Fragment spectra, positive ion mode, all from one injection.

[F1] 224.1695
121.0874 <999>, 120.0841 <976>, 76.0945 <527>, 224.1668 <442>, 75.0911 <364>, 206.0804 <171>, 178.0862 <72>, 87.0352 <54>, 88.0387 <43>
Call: Not annotated. Retention 1.1 min.

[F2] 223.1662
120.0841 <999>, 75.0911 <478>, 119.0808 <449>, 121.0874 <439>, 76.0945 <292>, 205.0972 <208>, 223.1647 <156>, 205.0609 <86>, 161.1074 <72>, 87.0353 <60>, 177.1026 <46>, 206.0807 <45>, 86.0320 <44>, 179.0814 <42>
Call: No annotation. Retention 1.1 min.

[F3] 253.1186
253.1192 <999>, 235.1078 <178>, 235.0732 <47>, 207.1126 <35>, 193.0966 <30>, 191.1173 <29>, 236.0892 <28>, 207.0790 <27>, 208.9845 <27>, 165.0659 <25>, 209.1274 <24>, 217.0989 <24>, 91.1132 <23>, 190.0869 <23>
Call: Ion formula C12H17N2O4+; adduct and structure open. Retention 1.1 min.

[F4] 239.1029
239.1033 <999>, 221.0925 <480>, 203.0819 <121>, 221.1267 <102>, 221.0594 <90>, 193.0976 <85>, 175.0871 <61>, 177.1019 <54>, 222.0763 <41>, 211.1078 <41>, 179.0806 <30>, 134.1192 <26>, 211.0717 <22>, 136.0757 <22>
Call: Ion formula C11H15N2O4+; adduct and structure open. Retention 1.2 min.

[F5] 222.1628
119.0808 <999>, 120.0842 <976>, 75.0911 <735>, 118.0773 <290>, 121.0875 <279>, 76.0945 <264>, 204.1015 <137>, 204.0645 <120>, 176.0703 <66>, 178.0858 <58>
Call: Unknown. Retention 1.2 min.

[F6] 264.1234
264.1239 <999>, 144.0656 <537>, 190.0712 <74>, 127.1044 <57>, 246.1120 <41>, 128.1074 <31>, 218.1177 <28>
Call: C14H18NO4+; most likely C14H17NO4 as [M+H]+. No structure assigned. Retention 1.2 min.
Possible structures for C14H17NO4 [M+H]+ (probability): 0.31 2-morpholin-4-yl-4-oxo-4-phenylbutanoic acid, O=C(CC(C(=O)O)N1CCOCC1)c1ccccc1; 0.69 not listed

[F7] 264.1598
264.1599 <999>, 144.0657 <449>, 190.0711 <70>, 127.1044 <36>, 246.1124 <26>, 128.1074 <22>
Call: Ion formula C15H22NO3+; adduct and structure open. Retention 1.2 min.

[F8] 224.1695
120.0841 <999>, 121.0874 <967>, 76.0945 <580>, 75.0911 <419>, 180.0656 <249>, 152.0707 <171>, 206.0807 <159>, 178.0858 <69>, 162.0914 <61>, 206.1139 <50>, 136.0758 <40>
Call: No annotation. Retention 1.4 min.

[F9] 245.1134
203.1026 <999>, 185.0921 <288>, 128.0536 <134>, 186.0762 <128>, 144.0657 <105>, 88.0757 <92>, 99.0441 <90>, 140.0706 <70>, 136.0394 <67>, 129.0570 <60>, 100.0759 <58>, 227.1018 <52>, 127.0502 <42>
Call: Ion formula C10H17N2O5+; adduct and structure open. Class: Carboxylic acids and derivatives. Retention 1.5 min.

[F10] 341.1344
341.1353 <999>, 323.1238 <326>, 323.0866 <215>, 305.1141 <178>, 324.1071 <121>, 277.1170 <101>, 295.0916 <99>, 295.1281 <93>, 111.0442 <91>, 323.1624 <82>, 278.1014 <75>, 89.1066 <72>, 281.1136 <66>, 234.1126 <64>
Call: Ion formula C15H21N2O7+; adduct and structure open. Retention 1.5 min.

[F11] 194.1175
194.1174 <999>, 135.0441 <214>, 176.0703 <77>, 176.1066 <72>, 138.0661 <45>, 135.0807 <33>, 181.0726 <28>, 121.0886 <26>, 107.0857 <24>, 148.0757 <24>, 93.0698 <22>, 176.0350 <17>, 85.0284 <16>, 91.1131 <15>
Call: Ion formula C11H16NO2+; adduct and structure open. Retention 1.5 min.

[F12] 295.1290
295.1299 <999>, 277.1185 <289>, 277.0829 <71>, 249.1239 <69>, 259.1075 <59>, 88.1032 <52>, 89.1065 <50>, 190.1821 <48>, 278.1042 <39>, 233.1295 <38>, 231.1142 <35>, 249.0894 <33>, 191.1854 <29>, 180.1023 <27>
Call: Ion formula C14H19N2O5+; adduct and structure open. Retention 1.6 min.

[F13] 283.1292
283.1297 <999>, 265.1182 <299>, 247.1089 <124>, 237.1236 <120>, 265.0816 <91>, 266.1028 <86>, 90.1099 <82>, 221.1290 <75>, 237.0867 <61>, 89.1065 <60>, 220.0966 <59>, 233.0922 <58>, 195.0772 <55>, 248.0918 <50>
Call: Ion formula C13H19N2O5+; adduct and structure open. Retention 1.7 min.

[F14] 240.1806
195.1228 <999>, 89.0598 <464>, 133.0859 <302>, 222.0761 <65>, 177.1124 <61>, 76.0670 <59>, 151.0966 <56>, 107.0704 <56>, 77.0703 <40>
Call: C10H26NO5+; most likely C10H22O5 as [M+NH4]+. No structure assigned. Class: Organooxygen compounds. Retention 1.7 min.
Possible structures for C10H22O5 [M+NH4]+ (probability): 0.43 3,6,9,12-Tetraoxatetradecan-1-ol, CCOCCOCCOCCOCCO; 0.57 not listed

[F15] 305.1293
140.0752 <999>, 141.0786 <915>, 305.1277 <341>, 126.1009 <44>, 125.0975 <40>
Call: No confident match or formula. Retention 1.7 min.

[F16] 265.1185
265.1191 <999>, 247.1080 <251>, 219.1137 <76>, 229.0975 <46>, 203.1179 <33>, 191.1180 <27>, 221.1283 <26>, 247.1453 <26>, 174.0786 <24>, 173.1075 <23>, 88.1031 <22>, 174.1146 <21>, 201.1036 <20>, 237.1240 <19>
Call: Ion formula C13H17N2O4+; adduct and structure open. Retention 1.7 min.

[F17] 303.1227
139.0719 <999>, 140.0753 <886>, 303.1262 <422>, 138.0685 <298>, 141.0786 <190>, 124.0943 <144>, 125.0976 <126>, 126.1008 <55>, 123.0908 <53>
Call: Unassigned. Retention 1.7 min.

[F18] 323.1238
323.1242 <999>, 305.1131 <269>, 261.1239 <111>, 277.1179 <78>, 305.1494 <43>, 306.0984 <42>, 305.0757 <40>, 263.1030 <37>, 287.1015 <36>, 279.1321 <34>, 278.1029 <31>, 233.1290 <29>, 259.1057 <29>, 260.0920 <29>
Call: Ion formula C15H19N2O6+; adduct and structure open. Retention 1.8 min.

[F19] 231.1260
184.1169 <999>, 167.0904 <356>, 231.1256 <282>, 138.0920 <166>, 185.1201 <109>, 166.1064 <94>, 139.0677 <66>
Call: Unknown. Retention 1.8 min.

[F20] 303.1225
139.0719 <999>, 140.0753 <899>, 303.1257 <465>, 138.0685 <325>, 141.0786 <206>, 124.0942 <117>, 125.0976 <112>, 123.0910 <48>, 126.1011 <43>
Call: Unassigned. Retention 1.8 min.

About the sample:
Source given for the study: environmental samples
MS platform: Q Exactive
Preparation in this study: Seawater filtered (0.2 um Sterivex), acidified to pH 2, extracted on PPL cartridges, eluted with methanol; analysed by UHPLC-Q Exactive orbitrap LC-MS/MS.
Time: initial
Extract: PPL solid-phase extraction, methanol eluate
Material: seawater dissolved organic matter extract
Setting: dark incubation experiment
Title: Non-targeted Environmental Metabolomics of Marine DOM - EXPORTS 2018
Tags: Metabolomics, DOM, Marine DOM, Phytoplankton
